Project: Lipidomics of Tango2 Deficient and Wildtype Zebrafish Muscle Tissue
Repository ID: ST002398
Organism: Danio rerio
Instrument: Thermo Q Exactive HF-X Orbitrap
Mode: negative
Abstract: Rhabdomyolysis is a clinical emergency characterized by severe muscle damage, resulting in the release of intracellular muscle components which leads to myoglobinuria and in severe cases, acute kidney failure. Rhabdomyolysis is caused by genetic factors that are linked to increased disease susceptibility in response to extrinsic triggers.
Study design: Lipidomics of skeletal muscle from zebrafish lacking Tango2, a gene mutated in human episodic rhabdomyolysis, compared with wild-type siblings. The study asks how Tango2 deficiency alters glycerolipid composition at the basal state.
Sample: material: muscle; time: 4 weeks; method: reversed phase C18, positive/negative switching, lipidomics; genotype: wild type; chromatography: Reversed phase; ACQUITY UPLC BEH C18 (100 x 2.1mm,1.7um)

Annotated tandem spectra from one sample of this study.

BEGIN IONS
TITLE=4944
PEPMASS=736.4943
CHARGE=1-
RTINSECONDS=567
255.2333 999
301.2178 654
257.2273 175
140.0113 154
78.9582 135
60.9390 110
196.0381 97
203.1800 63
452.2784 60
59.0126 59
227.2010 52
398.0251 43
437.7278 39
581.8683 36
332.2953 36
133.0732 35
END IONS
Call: PE 16:0_20:5, C41H72NO8P, [M-H]-; phosphatidylethanolamine by its class-specific fragments.
Annotated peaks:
  140.0113: C6H4O4-•
  196.0381: C5H11NO5P-
  255.2333: C16H31O2-
  301.2178: C20H29O2-

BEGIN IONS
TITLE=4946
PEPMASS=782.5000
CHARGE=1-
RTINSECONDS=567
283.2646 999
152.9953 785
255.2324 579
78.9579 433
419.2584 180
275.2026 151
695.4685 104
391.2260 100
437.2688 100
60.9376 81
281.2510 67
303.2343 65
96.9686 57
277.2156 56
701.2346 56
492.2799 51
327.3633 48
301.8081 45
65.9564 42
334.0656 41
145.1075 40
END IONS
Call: [M-H]- of PS 36:4, C42H74NO10P (rule-based lipid annotation).
Annotated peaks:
  275.2026: C18H27O2-
  281.2510: C18H33O2-
  283.2646: C18H35O2-
  303.2343: C20H31O2-
  334.0656: C19H13NO3P-
  391.2260: C19H36O6P-
  419.2584: C21H40O6P-
  437.2688: C21H42O7P-
  695.4685: C39H68O8P-

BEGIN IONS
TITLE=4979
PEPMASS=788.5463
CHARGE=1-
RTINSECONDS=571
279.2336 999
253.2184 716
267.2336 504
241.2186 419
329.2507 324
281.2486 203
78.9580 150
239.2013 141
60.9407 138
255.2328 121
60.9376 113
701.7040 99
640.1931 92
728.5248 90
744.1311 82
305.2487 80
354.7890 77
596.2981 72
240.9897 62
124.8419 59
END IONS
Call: Level 3: PC 33:2 | C41H78NO8P | [M+HCOO]-.
Annotated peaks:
  241.2186: C15H29O2-
  253.2184: C16H29O2-
  267.2336: C17H31O2-
  279.2336: C18H31O2-
  305.2487: C20H33O2-
  329.2507: C22H33O2-
  728.5248: C40H75NO8P-

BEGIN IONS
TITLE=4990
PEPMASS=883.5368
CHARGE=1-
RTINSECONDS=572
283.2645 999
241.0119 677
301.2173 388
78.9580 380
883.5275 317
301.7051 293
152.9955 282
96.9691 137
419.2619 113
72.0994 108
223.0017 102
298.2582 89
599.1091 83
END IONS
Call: Head-group and chain ions give phosphatidylinositol: PI 18:0_20:5, C47H81O13P, [M-H]-. Chain lengths come from the fragments; sn-positions and double-bond positions are open.
Annotated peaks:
  223.0017: C6H8O7P-
  241.0119: C6H10O8P-
  283.2645: C18H35O2-
  419.2619: C28H35O3-

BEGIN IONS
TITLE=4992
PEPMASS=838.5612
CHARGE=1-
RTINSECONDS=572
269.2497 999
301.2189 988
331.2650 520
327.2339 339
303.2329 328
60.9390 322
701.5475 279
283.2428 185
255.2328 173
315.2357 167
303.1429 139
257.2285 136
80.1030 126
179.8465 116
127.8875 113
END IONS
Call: Ion formula C46H81NO10P-; adduct and structure open. (p = 0.96).
Annotated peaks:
  257.2285: C19H29-
  269.2497: C17H33O2-
  301.2189: C20H29O2-
  315.2357: C21H31O2-
  327.2339: C22H31O2-
  331.2650: C22H35O2-

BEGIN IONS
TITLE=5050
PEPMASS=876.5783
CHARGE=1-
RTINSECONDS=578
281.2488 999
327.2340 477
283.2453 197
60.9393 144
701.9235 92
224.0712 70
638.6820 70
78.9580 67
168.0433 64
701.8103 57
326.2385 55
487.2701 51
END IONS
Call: Ion C49H83NO10P-, likely [M+HCOO]- of C48H82NO8P; structure open. Likely class: Glycerophospholipids. (p = 0.93).
Annotated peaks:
  168.0433: C4H11NO4P-
  224.0712: C7H15NO5P-
  281.2488: C18H33O2-
  283.2453: C21H31-
  327.2340: C22H31O2-
  487.2701: C21H44O10P-

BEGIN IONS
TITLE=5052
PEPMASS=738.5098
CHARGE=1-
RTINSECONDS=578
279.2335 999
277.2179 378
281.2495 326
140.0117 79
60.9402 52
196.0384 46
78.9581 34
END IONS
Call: phosphatidylethanolamine; PE 18:2_18:2; C41H74NO8P; [M-H]-.
Annotated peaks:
  140.0117: C2H7NO4P-
  196.0384: C5H11NO5P-
  277.2179: C18H29O2-
  279.2335: C18H31O2-
  281.2495: C18H33O2-

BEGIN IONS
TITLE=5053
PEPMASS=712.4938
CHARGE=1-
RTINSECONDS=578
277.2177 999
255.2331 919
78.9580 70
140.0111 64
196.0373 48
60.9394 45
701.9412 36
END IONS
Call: Lipid: PE 16:0_18:3 (C39H72NO8P, [M-H]-). Double-bond positions are not determined.
Annotated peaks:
  255.2331: C16H31O2-
  277.2177: C18H29O2-

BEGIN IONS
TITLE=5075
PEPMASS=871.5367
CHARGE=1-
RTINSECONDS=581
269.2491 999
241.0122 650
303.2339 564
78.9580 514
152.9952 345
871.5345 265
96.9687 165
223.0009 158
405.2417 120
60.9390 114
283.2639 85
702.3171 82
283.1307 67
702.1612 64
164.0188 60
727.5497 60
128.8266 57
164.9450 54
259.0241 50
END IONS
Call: phosphatidylinositol; PI 17:0_20:4; C46H81O13P; [M-H]-.
Annotated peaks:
  241.0122: C6H10O8P-
  259.0241: C6H12O9P-
  269.2491: C17H33O2-
  303.2339: C20H31O2-
  405.2417: C20H38O6P-
  871.5345: precursor

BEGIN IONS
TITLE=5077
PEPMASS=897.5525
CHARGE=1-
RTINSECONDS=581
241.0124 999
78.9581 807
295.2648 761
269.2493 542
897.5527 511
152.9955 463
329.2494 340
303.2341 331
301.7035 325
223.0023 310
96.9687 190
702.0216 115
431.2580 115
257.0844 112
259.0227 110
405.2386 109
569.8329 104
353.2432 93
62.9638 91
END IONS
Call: Fragments are those of a phosphatidylinositol. Mass fits PI 39:5, C48H83O13P, as [M-H]-.
Annotated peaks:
  223.0023: C6H8O7P-
  241.0124: C6H10O8P-
  259.0227: C6H12O9P-
  269.2493: C17H33O2-
  295.2648: C19H35O2-
  303.2341: C20H31O2-
  329.2494: C22H33O2-
  431.2580: C22H40O6P-
  897.5527: precursor

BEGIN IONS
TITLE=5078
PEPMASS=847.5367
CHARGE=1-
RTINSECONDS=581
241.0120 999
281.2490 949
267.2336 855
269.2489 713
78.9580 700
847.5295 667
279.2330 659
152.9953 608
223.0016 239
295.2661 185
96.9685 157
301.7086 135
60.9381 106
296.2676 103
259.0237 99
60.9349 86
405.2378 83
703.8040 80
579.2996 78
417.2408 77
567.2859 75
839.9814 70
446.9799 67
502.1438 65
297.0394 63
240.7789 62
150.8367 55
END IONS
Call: Level 3: PI 35:2 | C44H81O13P | [M-H]-. Sum composition; the individual chains are not resolved.
Annotated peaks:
  223.0016: C6H8O7P-
  241.0120: C6H10O8P-
  259.0237: C6H12O9P-
  267.2336: C17H31O2-
  269.2489: C17H33O2-
  279.2330: C18H31O2-
  281.2490: C18H33O2-
  295.2661: C19H35O2-
  297.0394: C9H14O9P-
  847.5295: precursor

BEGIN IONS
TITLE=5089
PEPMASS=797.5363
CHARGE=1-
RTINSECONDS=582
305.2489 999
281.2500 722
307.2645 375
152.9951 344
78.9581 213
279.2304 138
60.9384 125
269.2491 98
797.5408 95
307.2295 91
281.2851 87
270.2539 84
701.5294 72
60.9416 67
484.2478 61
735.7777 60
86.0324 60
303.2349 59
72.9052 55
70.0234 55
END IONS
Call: Head-group and chain ions give phosphatidylglycerol (or its isomer BMP): PG 18:1_20:3, C44H79O10P, [M-H]-.
Annotated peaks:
  269.2491: C17H33O2-
  281.2500: C18H33O2-
  281.2851: C19H37O-
  303.2349: C20H31O2-
  305.2489: C20H33O2-
  307.2295: C19H31O3-
  307.2645: C20H35O2-
  701.5294: C43H74O5P-
  797.5408: precursor

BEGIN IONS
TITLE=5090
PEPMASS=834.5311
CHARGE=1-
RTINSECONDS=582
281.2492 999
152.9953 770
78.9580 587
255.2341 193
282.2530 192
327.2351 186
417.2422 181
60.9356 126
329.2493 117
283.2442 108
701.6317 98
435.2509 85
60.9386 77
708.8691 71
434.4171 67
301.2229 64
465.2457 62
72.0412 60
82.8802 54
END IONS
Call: Ion formula C46H77NO10P-; adduct and structure open. Likely class: Glycerophospholipids. This ion alone may not settle the call. (p = 0.95).
Annotated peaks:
  255.2341: C16H31O2-
  281.2492: C18H33O2-
  283.2442: C21H31-
  327.2351: C22H31O2-
  329.2493: C22H33O2-
  417.2422: C21H38O6P-

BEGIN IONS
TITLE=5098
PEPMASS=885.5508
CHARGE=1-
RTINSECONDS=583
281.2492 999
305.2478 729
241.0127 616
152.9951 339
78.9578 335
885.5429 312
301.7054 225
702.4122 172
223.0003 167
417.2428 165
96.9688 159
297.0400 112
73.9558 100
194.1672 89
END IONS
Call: Fragments are those of a phosphatidylinositol. Mass fits PI 18:1_20:3, C47H83O13P, as [M-H]-.
Annotated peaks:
  241.0127: C6H10O8P-
  281.2492: C18H33O2-
  297.0400: C9H14O9P-
  417.2428: C21H38O6P-
  702.4122: C36H63O11P-•

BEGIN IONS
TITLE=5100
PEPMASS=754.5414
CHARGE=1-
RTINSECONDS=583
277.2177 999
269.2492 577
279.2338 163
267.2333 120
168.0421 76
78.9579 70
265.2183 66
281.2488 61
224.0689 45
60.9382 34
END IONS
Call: Ion C42H77NO8P-, likely [M-H]- of C42H78NO8P; structure open. (p = 0.95).
Annotated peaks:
  265.2183: C17H29O2-
  267.2333: C17H31O2-
  269.2492: C17H33O2-
  277.2177: C18H29O2-
  279.2338: C18H31O2-
  281.2488: C18H33O2-

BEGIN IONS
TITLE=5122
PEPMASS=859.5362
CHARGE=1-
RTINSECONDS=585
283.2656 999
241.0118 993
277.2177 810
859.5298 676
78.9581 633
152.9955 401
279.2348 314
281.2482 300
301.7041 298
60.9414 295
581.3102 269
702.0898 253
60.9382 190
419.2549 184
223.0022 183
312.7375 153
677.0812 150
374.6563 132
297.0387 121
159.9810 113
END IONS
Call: Level 3: PI 36:3 | C45H81O13P | [M-H]-.
Annotated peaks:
  223.0022: C6H8O7P-
  277.2177: C18H29O2-
  279.2348: C18H31O2-
  283.2656: C18H35O2-
  297.0387: C9H14O9P-
  581.3102: C27H50O11P-
  859.5298: precursor

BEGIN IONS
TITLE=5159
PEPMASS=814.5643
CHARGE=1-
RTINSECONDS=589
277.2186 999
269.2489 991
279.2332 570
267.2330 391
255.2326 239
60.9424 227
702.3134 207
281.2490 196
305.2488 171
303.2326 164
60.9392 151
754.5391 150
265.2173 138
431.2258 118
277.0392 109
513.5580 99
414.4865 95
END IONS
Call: [M+HCOO]- of PC 35:3, C43H80NO8P (rule-based lipid annotation).
Annotated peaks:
  269.2489: C17H33O2-
  277.2186: C18H29O2-
  279.2332: C18H31O2-
  281.2490: C18H33O2-
  305.2488: C20H33O2-
  431.2258: C28H31O4-

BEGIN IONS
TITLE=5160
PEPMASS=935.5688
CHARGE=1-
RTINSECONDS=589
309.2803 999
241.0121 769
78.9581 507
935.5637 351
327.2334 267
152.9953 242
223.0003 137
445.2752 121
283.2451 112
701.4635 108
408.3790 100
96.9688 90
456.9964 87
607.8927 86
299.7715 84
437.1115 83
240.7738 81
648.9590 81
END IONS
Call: Lipid: PI 20:1_22:6 (C51H85O13P, [M-H]-). Double-bond positions are not determined.
Annotated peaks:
  241.0121: C6H10O8P-
  283.2451: C21H31-
  309.2803: C20H37O2-
  701.4635: C34H70O12P-
  935.5637: precursor

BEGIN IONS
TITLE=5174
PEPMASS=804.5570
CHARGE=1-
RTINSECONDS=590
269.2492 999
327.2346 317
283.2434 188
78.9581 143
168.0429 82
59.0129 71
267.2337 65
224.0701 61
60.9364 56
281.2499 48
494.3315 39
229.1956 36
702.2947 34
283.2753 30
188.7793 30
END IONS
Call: Ion C46H79NO8P-, likely [M-H]- of C46H80NO8P; structure open. (p = 0.92).
Annotated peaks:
  168.0429: C4H11NO4P-
  224.0701: C7H15NO5P-
  267.2337: C17H31O2-
  269.2492: C17H33O2-
  281.2499: C18H33O2-
  283.2434: C21H31-
  327.2346: C22H31O2-

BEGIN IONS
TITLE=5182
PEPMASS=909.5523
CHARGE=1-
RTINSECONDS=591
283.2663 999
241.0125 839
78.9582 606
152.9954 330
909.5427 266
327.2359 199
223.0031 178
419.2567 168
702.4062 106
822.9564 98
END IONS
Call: Level 3: PI 18:0_22:6 | C49H83O13P | [M-H]-.
Annotated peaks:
  223.0031: C6H8O7P-
  241.0125: C6H10O8P-
  283.2663: C18H35O2-

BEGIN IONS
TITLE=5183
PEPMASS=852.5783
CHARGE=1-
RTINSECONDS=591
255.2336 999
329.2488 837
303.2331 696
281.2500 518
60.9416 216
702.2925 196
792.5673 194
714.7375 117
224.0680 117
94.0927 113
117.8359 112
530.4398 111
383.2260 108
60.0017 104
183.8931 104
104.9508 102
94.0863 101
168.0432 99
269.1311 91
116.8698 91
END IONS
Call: Ion C47H83NO10P-, likely [M+HCOO]- of C46H82NO8P; structure open. Likely class: Glycerophospholipids. (p = 0.91).
Annotated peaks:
  168.0432: C4H11NO4P-
  255.2336: C16H31O2-
  281.2500: C18H33O2-
  303.2331: C20H31O2-
  329.2488: C22H33O2-
  383.2260: C24H31O4-

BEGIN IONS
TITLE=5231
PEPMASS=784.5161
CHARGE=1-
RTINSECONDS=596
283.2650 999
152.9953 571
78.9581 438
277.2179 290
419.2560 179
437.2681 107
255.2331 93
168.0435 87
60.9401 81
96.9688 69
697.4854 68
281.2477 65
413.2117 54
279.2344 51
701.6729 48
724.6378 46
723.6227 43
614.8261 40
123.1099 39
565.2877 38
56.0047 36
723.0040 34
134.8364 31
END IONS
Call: phosphatidylserine; PS 18:0_18:3; C42H76NO10P; [M-H]-.
Annotated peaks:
  168.0435: C4H11NO4P-
  255.2331: C16H31O2-
  277.2179: C18H29O2-
  279.2344: C18H31O2-
  283.2650: C18H35O2-
  413.2117: C21H34O6P-
  437.2681: C21H42O7P-
  697.4854: C39H70O8P-
